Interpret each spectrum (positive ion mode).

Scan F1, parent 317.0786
108.045 ... 225 = C6H6NO+ | 110.071 ... 29 | 118.031 ... 47 = C7H4NO+ | 119.049 ... 21 | 120.047 ... 24 | 129.104 ... 35 | 136.040 ... 804 = C7H6NO2+ | 137.043 ... 72 | 146.023 ... 279 | 148.041 ... 86 = C8H6NO2+ | 149.042 ... 70 | 150.048 ... 26 | 164.035 ... 69 = C8H6NO3+ | 166.050 ... 44 = C8H8NO3+ | 167.054 ... 29 | 192.062 ... 21 | 195.093 ... 26 | 201.070 ... 24 | 230.011 ... 34 | 281.057 ... 999 = C15H9N2O4+ loss of 2 H2O | 282.062 ... 190 | 283.063 ... 23 | 299.067 ... 619 = C15H11N2O5+ loss of H2O | 300.072 ... 126 | 301.072 ... 31 | 301.118 ... 24 | 315.172 ... 22 | 317.076 ... 81 = C15H13N2O6+ precursor
Annotation: Likely formula C15H12N2O6 ([M+H]+, ion C15H13N2O6+). Likely class: Benzene and substituted derivatives. tR 3.0 min.

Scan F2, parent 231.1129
115.056 ... 58 = C9H7+ | 117.060 ... 52 | 118.066 ... 107 = C8H8N+ | 128.051 ... 37 = C9H6N+ | 129.069 ... 38 = C10H9+ | 130.065 ... 234 = C9H8N+ indolylmethyl (quinolinium) | 131.071 ... 59 | 141.069 ... 32 = C11H9+ loss of C2H6N2O2 | 142.066 ... 40 = C10H8N+ loss of C3H7NO2 | 143.073 ... 603 | 144.079 ... 157 | 145.081 ... 33 | 146.061 ... 113 = C9H8NO+ loss of C4H7NO | 154.064 ... 177 = C11H8N+ loss of C2H7NO2 | 155.070 ... 30 | 156.080 ... 192 = C11H10N+ loss of C2H5NO2 | 157.088 ... 130 | 158.096 ... 999 = C11H12N+ loss of C2H3NO2 | 159.100 ... 157 | 167.074 ... 136 | 168.080 ... 381 = C12H10N+ loss of CH5NO2 | 169.086 ... 115 | 170.098 ... 32 | 172.075 ... 49 | 183.091 ... 70 | 188.071 ... 47 | 196.074 ... 30 | 214.088 ... 28
Annotation: Level 2: Tetrahydroharman-3-carboxylic acid | C13H14N2O2 | [M+H]+ | CC1NC(C(=O)O)Cc2c1[nH]c1ccccc21. Compound class: Alkaloids and derivatives > Harmala alkaloids. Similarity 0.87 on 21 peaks. tR 2.9 min.

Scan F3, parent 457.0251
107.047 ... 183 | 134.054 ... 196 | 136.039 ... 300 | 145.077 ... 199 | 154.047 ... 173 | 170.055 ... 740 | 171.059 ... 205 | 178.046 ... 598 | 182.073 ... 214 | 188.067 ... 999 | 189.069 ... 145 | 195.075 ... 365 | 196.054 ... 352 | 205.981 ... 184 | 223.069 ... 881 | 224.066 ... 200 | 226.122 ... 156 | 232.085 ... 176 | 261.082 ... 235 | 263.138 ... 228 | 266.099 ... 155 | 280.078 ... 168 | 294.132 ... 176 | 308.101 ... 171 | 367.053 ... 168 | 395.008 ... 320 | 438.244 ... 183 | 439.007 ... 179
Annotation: No confident match or formula. tR 2.1 min.

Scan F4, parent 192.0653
91.054 ... 52 = C7H7+ | 104.047 ... 33 | 110.069 ... 28 | 117.055 ... 21 | 118.067 ... 105 | 119.048 ... 27 | 120.082 ... 22 | 122.060 ... 32 | 128.050 ... 961 = C9H6N+ loss of CH2O2 + H2O | 129.051 ... 78 | 132.043 ... 139 = C8H6NO+ loss of C2H4O2 | 136.042 ... 25 | 146.060 ... 999 = C9H8NO+ loss of CH2O2 | 147.063 ... 98 | 148.062 ... 22
Annotation: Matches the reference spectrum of (2-oxo-2,3-dihydro-1H-indol-3-yl)acetic acid. Formula C10H9NO3, ion [M+H]+, structure O=C(O)CC1C(O)=Nc2ccccc21. Could also be 2-oxo-1,2,3,4-tetrahydroquinoline-4-carboxylic acid (O=C1CC(C(=O)O)c2ccccc2N1). Class: Indoles and derivatives. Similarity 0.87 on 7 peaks. tR 2.9 min.

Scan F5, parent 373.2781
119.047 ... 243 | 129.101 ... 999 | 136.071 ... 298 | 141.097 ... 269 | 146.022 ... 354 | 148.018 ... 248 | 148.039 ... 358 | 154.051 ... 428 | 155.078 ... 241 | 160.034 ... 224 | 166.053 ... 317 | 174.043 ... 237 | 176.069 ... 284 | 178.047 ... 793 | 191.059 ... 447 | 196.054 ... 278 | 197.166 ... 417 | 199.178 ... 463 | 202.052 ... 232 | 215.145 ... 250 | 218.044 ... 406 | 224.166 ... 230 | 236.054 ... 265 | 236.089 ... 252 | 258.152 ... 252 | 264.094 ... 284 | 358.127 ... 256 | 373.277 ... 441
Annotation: Not annotated. tR 2.3 min.

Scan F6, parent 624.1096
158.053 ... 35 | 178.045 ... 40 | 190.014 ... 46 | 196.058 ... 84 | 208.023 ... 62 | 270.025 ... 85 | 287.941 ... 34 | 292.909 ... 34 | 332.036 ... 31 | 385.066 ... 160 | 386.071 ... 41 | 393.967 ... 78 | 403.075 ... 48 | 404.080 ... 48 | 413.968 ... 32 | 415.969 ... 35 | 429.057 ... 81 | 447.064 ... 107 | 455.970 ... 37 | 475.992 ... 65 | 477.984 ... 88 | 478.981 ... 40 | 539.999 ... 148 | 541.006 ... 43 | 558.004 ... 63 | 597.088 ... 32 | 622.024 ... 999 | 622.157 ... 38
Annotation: Not annotated. tR 1.8 min.

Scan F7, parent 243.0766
44.991 ... 22 | 110.071 ... 23 | 128.053 ... 23 | 140.048 ... 27 | 142.064 ... 52 = C10H8N+ | 148.035 ... 40 | 151.074 ... 52 | 152.054 ... 39 | 156.043 ... 29 | 157.055 ... 26 | 157.091 ... 37 | 168.072 ... 36 | 169.054 ... 32 | 169.077 ... 106 = C11H9N2+ loss of C2H2O3 | 170.060 ... 308 = C11H8NO+ loss of C2H3NO2 | 171.063 ... 50 | 179.061 ... 81 = C12H7N2+ loss of CH2O2 + H2O | 180.061 ... 72 | 182.092 ... 27 | 196.059 ... 53 | 197.072 ... 999 = C12H9N2O+ loss of CH2O2 | 198.074 ... 162 | 198.112 ... 28 | 215.082 ... 587 = C12H11N2O2+ loss of CO | 216.083 ... 65 | 225.065 ... 108 = C13H9N2O2+ loss of H2O | 227.086 ... 39 | 243.075 ... 33 = C13H11N2O3+ precursor
Annotation: Likely formula C13H10N2O3 ([M+H]+, ion C13H11N2O3+). tR 2.6 min.
Chance of each structure for C13H10N2O3 [M+H]+: Cc1nc(C(=O)O)cc2c1[nH]c1ccc(O)cc12 (in silico) (0.08); 5-(6-hydroxy-1H-indol-3-yl)-1H-pyrrole-2-carboxylic acid, O=C(O)c1ccc(-c2c[nH]c3cc(O)ccc23)[nH]1 (0.04); Cc1nc(C(=O)O)cc2c1[nH]c1cc(O)ccc12 (in silico) (0.03); 5-(4-hydroxy-1H-indol-3-yl)-1H-pyrrole-2-carboxylic acid, O=C(O)c1ccc(-c2c[nH]c3cccc(O)c23)[nH]1 (0.03); something else (0.82)

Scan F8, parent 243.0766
105.067 ... 49 | 115.054 ... 23 | 123.044 ... 23 | 136.034 ... 31 | 141.052 ... 25 | 142.066 ... 23 | 145.071 ... 23 | 146.060 ... 21 | 149.046 ... 28 | 154.065 ... 29 | 160.104 ... 21 | 168.070 ... 38 | 169.060 ... 34 | 169.075 ... 24 | 170.058 ... 277 = C11H8NO+ loss of C2H3NO2 | 171.060 ... 66 | 179.062 ... 74 = C12H7N2+ loss of CH2O2 + H2O | 180.061 ... 66 | 185.093 ... 21 | 196.064 ... 50 | 197.071 ... 999 = C12H9N2O+ loss of CH2O2 | 198.074 ... 123 | 199.077 ... 24 | 213.104 ... 26 | 215.082 ... 701 = C12H11N2O2+ loss of CO | 215.115 ... 41 | 216.085 ... 62 | 225.062 ... 67
Annotation: Likely formula C13H10N2O3 ([M+H]+, ion C13H11N2O3+). tR 2.6 min.
Chance of each structure for C13H10N2O3 [M+H]+: Cc1nc(C(=O)O)cc2c1[nH]c1ccc(O)cc12 (in silico) (0.08); 5-(6-hydroxy-1H-indol-3-yl)-1H-pyrrole-2-carboxylic acid, O=C(O)c1ccc(-c2c[nH]c3cc(O)ccc23)[nH]1 (0.04); Cc1nc(C(=O)O)cc2c1[nH]c1cc(O)ccc12 (in silico) (0.03); 5-(4-hydroxy-1H-indol-3-yl)-1H-pyrrole-2-carboxylic acid, O=C(O)c1ccc(-c2c[nH]c3cccc(O)c23)[nH]1 (0.03); something else (0.82)

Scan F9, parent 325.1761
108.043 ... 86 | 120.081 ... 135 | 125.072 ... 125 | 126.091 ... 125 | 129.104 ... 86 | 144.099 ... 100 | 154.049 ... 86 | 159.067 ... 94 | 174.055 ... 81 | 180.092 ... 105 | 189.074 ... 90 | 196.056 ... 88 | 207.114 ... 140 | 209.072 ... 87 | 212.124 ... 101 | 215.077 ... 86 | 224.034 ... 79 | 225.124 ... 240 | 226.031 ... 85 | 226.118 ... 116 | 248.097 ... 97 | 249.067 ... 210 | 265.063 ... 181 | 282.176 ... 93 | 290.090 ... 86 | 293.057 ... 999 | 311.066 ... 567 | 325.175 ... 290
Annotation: Unknown. tR 1.5 min.

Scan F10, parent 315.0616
108.045 ... 30 | 136.039 ... 58 = C7H6NO2+ | 148.040 ... 29 | 173.130 ... 30 | 178.051 ... 84 = C9H8NO3+ | 179.060 ... 43 = C12H7N2+ | 190.015 ... 32 | 190.087 ... 29 | 195.056 ... 60 = C12H7N2O+ | 196.061 ... 90 | 197.063 ... 30 | 207.053 ... 44 | 208.028 ... 69 | 223.051 ... 72 = C13H7N2O2+ loss of C2H4O4 | 224.032 ... 31 | 226.040 ... 45 | 235.051 ... 286 | 236.052 ... 56 | 251.045 ... 202 | 252.045 ... 38 | 253.061 ... 33 | 279.040 ... 999 | 280.044 ... 167 | 281.049 ... 39 | 297.052 ... 429 = C15H9N2O5+ loss of H2O | 298.055 ... 77 | 299.097 ... 51 | 315.058 ... 37 = C15H11N2O6+ precursor
Annotation: Likely formula C15H10N2O6 ([M+H]+, ion C15H11N2O6+). tR 1.5 min.

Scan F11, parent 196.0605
108.044 ... 871 = C6H6NO+ loss of C3H4O3 | 109.029 ... 21 | 109.047 ... 65 | 110.059 ... 34 = C6H8NO+ loss of C3H2O3 | 136.038 ... 999 = C7H6NO2+ loss of C2H4O2 | 137.041 ... 83 | 150.053 ... 38 | 178.048 ... 330 = C9H8NO3+ loss of H2O | 179.052 ... 32
Annotation: C9H9NO4, [M+H]+: N-Acetyl Mesalazine or an isomer (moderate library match). CC(=O)Nc1ccc(O)c(C(=O)O)c1. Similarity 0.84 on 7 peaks. tR 2.3 min.

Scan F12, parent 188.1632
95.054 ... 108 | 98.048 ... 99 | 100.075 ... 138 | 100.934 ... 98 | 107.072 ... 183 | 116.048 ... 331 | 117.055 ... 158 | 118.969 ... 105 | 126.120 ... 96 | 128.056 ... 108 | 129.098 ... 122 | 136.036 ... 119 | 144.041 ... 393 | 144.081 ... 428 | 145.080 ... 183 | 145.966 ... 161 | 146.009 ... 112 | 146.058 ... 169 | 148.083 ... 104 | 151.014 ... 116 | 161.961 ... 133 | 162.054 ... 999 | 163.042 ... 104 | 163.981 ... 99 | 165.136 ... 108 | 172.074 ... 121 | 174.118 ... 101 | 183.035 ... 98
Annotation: Not annotated. tR 1.6 min.

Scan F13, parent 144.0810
89.041 ... 62 | 91.055 ... 143 = C7H7+ loss of C3H3N | 101.038 ... 46 = C8H5+ loss of C2H5N | 102.050 ... 67 | 103.058 ... 97 | 104.005 ... 76 | 108.050 ... 47 | 115.054 ... 999 = C9H7+ loss of CH3N | 116.055 ... 75 | 117.060 ... 696 | 126.048 ... 80 | 127.055 ... 367 = C10H7+ loss of NH3 | 128.054 ... 132 | 128.113 ... 58 | 129.055 ... 102 | 132.064 ... 62 | 141.052 ... 45 | 142.065 ... 268 | 144.080 ... 941 = C10H10N+ precursor
Annotation: Ion formula C10H10N+; adduct and structure open. tR 1.5 min.

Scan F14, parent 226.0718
92.050 ... 24 | 107.039 ... 64 | 110.070 ... 27 | 120.045 ... 441 = C7H6NO+ | 122.058 ... 35 | 126.054 ... 42 = C6H8NO2+ | 133.078 ... 23 | 134.052 ... 23 | 135.031 ... 265 | 136.036 ... 79 | 139.943 ... 23 | 141.025 ... 35 | 142.067 ... 38 | 147.088 ... 36 | 148.039 ... 999 = C8H6NO2+ loss of C2H6O3 | 149.041 ... 213 | 149.067 ... 28 | 153.043 ... 94 | 155.082 ... 26 | 156.083 ... 33 | 160.007 ... 25 | 161.069 ... 33 | 161.104 ... 48 | 162.102 ... 28 | 166.049 ... 281 = C8H8NO3+ loss of C2H4O2 | 167.050 ... 65 | 183.091 ... 88 | 207.053 ... 24
Annotation: Likely formula C10H11NO5 ([M+H]+, ion C10H12NO5+). tR 2.9 min.
Chance of each structure for C10H11NO5 [M+H]+: O=C(O)CCNc1cc(C(=O)O)ccc1O (in silico) (0.17); something else (0.83)

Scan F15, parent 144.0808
45.926 ... 76 | 66.909 ... 76 | 88.028 ... 96 | 89.039 ... 115 = C7H5+ loss of C3H5N | 90.048 ... 98 | 91.056 ... 177 = C7H7+ loss of C3H3N | 92.059 ... 98 | 96.853 ... 171 | 97.985 ... 69 | 98.861 ... 63 | 101.037 ... 105 = C8H5+ loss of C2H5N | 103.056 ... 179 = C8H7+ loss of C2H3N | 108.050 ... 113 | 115.055 ... 999 = C9H7+ loss of CH3N | 116.059 ... 308 | 116.859 ... 95 | 117.058 ... 669 | 118.059 ... 237 | 126.047 ... 101 | 127.054 ... 179 = C10H7+ loss of NH3 | 128.050 ... 213 = C9H6N+ loss of CH4 | 129.057 ... 69 | 134.059 ... 101 | 138.934 ... 98 | 142.065 ... 323 | 144.080 ... 884 = C10H10N+ precursor
Annotation: Ion formula C10H10N+; adduct and structure open. Likely class: Indoles and derivatives. tR 1.3 min.

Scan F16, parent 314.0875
92.051 ... 20 | 108.044 ... 48 = C6H6NO+ | 110.073 ... 23 | 120.045 ... 154 = C7H6NO+ | 120.084 ... 22 | 135.032 ... 43 | 136.040 ... 128 = C7H6NO2+ | 138.070 ... 24 | 146.022 ... 79 | 148.040 ... 999 = C8H6NO2+ | 149.042 ... 100 | 154.051 ... 24 | 164.034 ... 41 = C8H6NO3+ | 166.050 ... 452 = C8H8NO3+ | 167.054 ... 55 | 176.032 ... 22 | 180.068 ... 48 = C9H10NO3+ | 194.102 ... 26 | 195.092 ... 28 | 236.055 ... 26 | 257.131 ... 21 | 278.114 ... 21 | 279.044 ... 29 | 281.056 ... 215 | 294.151 ... 24 | 296.077 ... 33 | 299.065 ... 133 | 312.163 ... 64
Annotation: Likely formula C13H15NO8 ([M+H]+, ion C13H16NO8+). tR 2.9 min.
Chance of each structure for C13H15NO8 [M+H]+: CC(O)(CC(Nc1cc(C(=O)O)ccc1O)C(=O)O)C(=O)O (0.17); O=CC(O)C(O)C(O)C(=O)CNc1c(O)cccc1C(=O)O (in silico) (0.03); something else (0.80)

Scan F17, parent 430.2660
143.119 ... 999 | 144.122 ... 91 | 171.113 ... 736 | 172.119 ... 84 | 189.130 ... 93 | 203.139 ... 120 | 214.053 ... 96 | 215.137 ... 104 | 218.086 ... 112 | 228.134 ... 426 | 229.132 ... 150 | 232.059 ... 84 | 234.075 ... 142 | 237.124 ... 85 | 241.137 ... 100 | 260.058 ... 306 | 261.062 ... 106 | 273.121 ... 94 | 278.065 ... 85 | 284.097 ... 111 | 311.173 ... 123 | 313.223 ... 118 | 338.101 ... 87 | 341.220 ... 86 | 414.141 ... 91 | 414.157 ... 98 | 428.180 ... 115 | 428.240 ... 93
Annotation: Unknown. tR 2.7 min.

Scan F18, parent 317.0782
108.045 ... 208 = C6H6NO+ | 118.031 ... 35 | 120.079 ... 28 | 129.104 ... 47 | 136.040 ... 539 = C7H6NO2+ | 136.075 ... 90 | 137.046 ... 90 | 146.024 ... 276 | 146.060 ... 38 | 147.025 ... 46 | 148.040 ... 87 = C8H6NO2+ | 149.042 ... 100 | 164.035 ... 108 = C8H6NO3+ | 165.047 ... 29 | 166.052 ... 52 | 167.052 ... 56 | 168.058 ... 35 | 189.086 ... 29 | 193.070 ... 31 | 212.072 ... 31 | 219.113 ... 30 | 279.046 ... 38 | 281.056 ... 999 = C15H9N2O4+ loss of 2 H2O | 282.060 ... 214 | 299.067 ... 695 = C15H11N2O5+ loss of H2O | 300.070 ... 143 | 301.119 ... 48 | 317.076 ... 148 = C15H13N2O6+ precursor
Annotation: Likely formula C15H12N2O6 ([M+H]+, ion C15H13N2O6+). tR 3.0 min.

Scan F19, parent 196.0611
108.045 ... 871 = C6H6NO+ loss of C3H4O3 | 109.030 ... 21 | 109.048 ... 91 | 110.060 ... 36 = C6H8NO+ loss of C3H2O3 | 136.039 ... 999 = C7H6NO2+ loss of C2H4O2 | 137.042 ... 94 | 150.054 ... 44 = C8H8NO2+ loss of CH2O2 | 154.047 ... 24 | 178.049 ... 401 = C9H8NO3+ loss of H2O | 179.052 ... 39 | 196.057 ... 23
Annotation: [M+H]+ of C9H9NO4. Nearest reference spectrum N-Acetyl Mesalazine, c1(NC(C)=O)ccc(O)c(C(=O)O)c1; the fit is partial, so an isomer is as likely. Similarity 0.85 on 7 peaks. tR 1.8 min.

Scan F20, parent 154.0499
84.903 ... 61 | 85.016 ... 47 | 92.063 ... 56 | 98.060 ... 42 = C5H8NO+ loss of C2O2 | 106.034 ... 44 | 107.017 ... 46 | 107.050 ... 195 | 108.045 ... 999 = C6H6NO+ loss of CH2O2 | 108.081 ... 45 | 109.049 ... 35 | 110.056 ... 55 | 114.069 ... 61 | 120.041 ... 49 | 135.032 ... 40 | 136.041 ... 438 = C7H6NO2+ loss of H2O | 137.043 ... 33 | 137.075 ... 55 | 152.084 ... 65 | 154.050 ... 81 = C7H8NO3+ precursor
Annotation: Likely formula C7H7NO3 ([M+H]+, ion C7H8NO3+). tR 2.5 min.
Chance of each structure for C7H7NO3 [M+H]+: 5-Aminosalicylic acid, Nc1ccc(O)c(C(=O)O)c1 (0.28); O=C1C=CC(CO)=CC1=NO (0.10); 2-Amino-5-hydroxybenzoic acid, Nc1ccc(O)cc1C(=O)O (0.09); 3-Hydroxyanthranilic acid, Nc1c(O)cccc1C(=O)O (0.04); 3-aminosalicylic acid, Nc1cccc(C(=O)O)c1O (0.04); something else (0.45)

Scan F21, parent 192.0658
101.038 ... 24 = C8H5+ loss of C2H5NO3 | 104.050 ... 24 = C7H6N+ loss of C3H4O3 | 118.065 ... 69 = C8H8N+ loss of C2H2O3 | 128.050 ... 824 = C9H6N+ loss of CH2O2 + H2O | 129.051 ... 127 | 132.044 ... 211 = C8H6NO+ loss of C2H4O2 | 133.046 ... 25 | 146.061 ... 999 = C9H8NO+ loss of CH2O2 | 147.064 ... 113
Annotation: [M+H]+ of (2-oxo-2,3-dihydro-1H-indol-3-yl)acetic acid (C10H9NO3); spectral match. O=C(O)CC1C(O)=Nc2ccccc21. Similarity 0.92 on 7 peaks. tR 2.9 min.

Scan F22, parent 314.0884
92.049 ... 48 = C6H6N+ | 108.044 ... 116 = C6H6NO+ | 110.073 ... 49 | 120.045 ... 199 = C7H6NO+ | 122.057 ... 29 | 129.102 ... 36 | 135.031 ... 67 | 136.038 ... 208 = C7H6NO2+ | 136.073 ... 41 | 146.024 ... 84 | 148.039 ... 999 = C8H6NO2+ | 149.041 ... 123 | 164.034 ... 27 | 166.049 ... 448 = C8H8NO3+ | 167.054 ... 46 | 180.068 ... 55 = C9H10NO3+ | 195.089 ... 34 | 236.059 ... 43 | 240.093 ... 33 | 281.056 ... 221 | 295.069 ... 35 | 295.178 ... 32 | 296.077 ... 46 = C13H14NO7+ loss of H2O | 297.051 ... 41 | 297.086 ... 33 | 299.066 ... 123 | 312.162 ... 67 | 312.202 ... 35
Annotation: Likely formula C13H15NO8 ([M+H]+, ion C13H16NO8+). tR 2.9 min.
Chance of each structure for C13H15NO8 [M+H]+: CC(O)(CC(Nc1cc(C(=O)O)ccc1O)C(=O)O)C(=O)O (0.17); O=CC(O)C(O)C(O)C(=O)CNc1c(O)cccc1C(=O)O (in silico) (0.03); something else (0.80)

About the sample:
Sample origin: Homo sapiens
Mass spectrometer: maXis
Study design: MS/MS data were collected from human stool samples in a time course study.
Method: maXis instrument, MS/MS
Material: stool
Study: Human Stool Study from Human Stool
Keywords: Human, Time Course, Stool
MassIVE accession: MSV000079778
